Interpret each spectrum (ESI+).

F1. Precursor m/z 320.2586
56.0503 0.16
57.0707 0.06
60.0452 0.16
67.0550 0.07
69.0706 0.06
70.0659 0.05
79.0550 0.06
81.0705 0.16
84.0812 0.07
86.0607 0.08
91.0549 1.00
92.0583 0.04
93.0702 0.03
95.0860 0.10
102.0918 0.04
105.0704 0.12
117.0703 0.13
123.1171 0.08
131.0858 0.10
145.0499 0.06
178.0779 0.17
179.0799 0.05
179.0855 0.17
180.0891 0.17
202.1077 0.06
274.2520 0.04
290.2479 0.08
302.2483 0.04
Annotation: Likely formula C20H33NO2 ([M+H]+, ion C20H34NO2+). RT 443 s. Energy setting: 55.
Annotated peaks: m/z 56.0503 C3H6N+ | m/z 57.0707 C4H9+ | m/z 60.0452 C2H6NO+ | m/z 67.0550 C5H7+ | m/z 69.0706 C5H9+ | m/z 70.0659 C4H8N+ | m/z 79.0550 C6H7+ | m/z 81.0705 C6H9+ | m/z 84.0812 C5H10N+ | m/z 86.0607 C4H8NO+ | m/z 91.0549 C7H7+ | m/z 95.0860 C7H11+ | m/z 102.0918 C5H12NO+ | m/z 105.0704 C8H9+ | m/z 117.0703 C9H9+ | m/z 123.1171 C9H15+ | m/z 131.0858 C10H11+

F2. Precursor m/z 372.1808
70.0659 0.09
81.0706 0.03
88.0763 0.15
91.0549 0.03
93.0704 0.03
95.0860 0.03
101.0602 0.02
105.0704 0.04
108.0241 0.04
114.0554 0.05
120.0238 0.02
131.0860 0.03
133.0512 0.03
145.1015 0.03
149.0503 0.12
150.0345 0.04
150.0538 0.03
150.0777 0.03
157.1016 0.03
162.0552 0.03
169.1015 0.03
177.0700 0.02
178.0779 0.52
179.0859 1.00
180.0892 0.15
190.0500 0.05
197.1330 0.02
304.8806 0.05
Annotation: Composition C21H26NO5+; not identified further. RT 445 s. Energy setting: 55.
Annotated peaks: m/z 70.0659 C4H8N+ | m/z 88.0763 C4H10NO+ | m/z 114.0554 C5H8NO2+ | m/z 178.0779 C14H10+• | m/z 179.0859 C14H11+ | m/z 190.0500 C10H8NO3+

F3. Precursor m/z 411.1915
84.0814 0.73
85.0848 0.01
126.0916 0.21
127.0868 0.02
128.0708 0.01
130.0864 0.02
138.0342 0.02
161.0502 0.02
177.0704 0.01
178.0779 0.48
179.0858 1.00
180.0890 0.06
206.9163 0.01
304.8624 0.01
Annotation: Likely formula C23H26N2O5 ([M+H]+, ion C23H27N2O5+). Likely class: Fluorenes. RT 447 s. Energy setting: 55.
Ranked candidates for C23H26N2O5 [M+H]+: CC(=O)NCCCCC(NC(=O)OCC1c2ccccc2-c2ccccc21)C(=O)O, p=0.26 | CC(=O)NC(CCCCNC(=O)OCC1c2ccccc2-c2ccccc21)C(=O)O (in silico), p=0.09 | other, p=0.65
Annotated peaks: m/z 84.0814 C5H10N+ | m/z 126.0916 C7H12NO+ | m/z 178.0779 C14H10+• | m/z 179.0858 C14H11+

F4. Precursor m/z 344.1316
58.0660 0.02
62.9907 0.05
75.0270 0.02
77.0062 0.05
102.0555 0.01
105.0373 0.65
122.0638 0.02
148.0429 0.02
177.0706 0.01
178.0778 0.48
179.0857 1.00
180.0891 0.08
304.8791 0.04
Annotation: Composition C19H22NO3S+; not identified further. Likely class: Fluorenes. RT 448 s. Energy setting: 55.
Annotated peaks: m/z 62.9907 CH3OS+ | m/z 77.0062 C2H5OS+ | m/z 105.0373 C4H9OS+ | m/z 178.0778 C14H10+• | m/z 179.0857 C14H11+

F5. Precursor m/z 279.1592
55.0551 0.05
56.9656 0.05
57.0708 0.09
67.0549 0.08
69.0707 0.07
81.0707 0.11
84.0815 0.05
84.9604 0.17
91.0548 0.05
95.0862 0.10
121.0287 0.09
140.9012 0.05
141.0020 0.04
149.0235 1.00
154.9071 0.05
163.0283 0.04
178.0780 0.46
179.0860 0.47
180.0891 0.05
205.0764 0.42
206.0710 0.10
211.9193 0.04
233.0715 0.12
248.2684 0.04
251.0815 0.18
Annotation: Composition C16H23O4+; not identified further. RT 449 s. Energy setting: 55.
Ranked candidates for C16H22O4 [M+H]+: Dibutyl phthalate, CCCCOC(=O)c1ccccc1C(=O)OCCCC, p=0.35 | Diisobutyl phthalate, CC(C)COC(=O)c1ccccc1C(=O)OCC(C)C, p=0.11 | O=C1CCC2(CC1)OOC1(O2)C2CC3CC(C2)CC1C3, p=0.06 | Butyl isobutyl phthalate, CCCCOC(=O)c1ccccc1C(=O)OCC(C)C, p=0.05 | 2-Methyl butyl propyl phthalate, CCCOC(=O)c1ccccc1C(=O)OCC(C)CC, p=0.04 | other, p=0.39
Annotated peaks: m/z 55.0551 C4H7+ | m/z 57.0708 C4H9+ | m/z 67.0549 C5H7+ | m/z 69.0707 C5H9+ | m/z 81.0707 C6H9+ | m/z 91.0548 C7H7+ | m/z 95.0862 C7H11+ | m/z 121.0287 C7H5O2+ | m/z 149.0235 C8H5O3+ | m/z 178.0780 C14H10+• | m/z 179.0860 C14H11+

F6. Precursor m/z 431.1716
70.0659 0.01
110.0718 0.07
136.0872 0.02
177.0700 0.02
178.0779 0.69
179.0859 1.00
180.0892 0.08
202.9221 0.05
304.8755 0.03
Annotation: No confident match or formula. RT 453 s. Energy setting: 55.

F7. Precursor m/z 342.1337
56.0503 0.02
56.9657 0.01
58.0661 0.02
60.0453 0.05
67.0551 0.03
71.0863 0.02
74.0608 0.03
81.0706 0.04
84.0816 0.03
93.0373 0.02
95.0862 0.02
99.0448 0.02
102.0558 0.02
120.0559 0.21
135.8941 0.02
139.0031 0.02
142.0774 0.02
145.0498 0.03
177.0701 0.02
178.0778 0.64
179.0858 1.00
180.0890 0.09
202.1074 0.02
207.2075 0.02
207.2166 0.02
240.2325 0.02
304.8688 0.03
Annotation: Composition C19H20NO5+; not identified further. Likely class: Fluorenes. RT 460 s. Energy setting: 55.
Annotated peaks: m/z 60.0453 C2H6NO+ | m/z 81.0706 C6H9+ | m/z 178.0778 C14H10+• | m/z 179.0858 C14H11+

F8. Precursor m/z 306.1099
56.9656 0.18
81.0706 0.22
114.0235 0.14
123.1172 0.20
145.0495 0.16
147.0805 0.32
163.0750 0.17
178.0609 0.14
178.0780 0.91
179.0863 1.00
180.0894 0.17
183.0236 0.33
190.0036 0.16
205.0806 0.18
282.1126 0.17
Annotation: Composition C17H17NNaO3+; not identified further. Another ion of the same compound would help confirm this. RT 461 s. Energy setting: 55.
Annotated peaks: m/z 81.0706 C6H9+ | m/z 147.0805 C10H11O+ | m/z 178.0780 C14H10+• | m/z 179.0863 C14H11+

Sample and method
Organism or sample type: Bacteroides fragilis
MS platform: Thermo Q-Exactive HF
Time: 24 h
Material: microbial cells
Method: Fmoc-derivatization-LC-HRMS
Treatment: 13C-labelled inulin tracer
Strain: ATCC 25285
This injection: sample source: Bacteroides fragilis cells
Project: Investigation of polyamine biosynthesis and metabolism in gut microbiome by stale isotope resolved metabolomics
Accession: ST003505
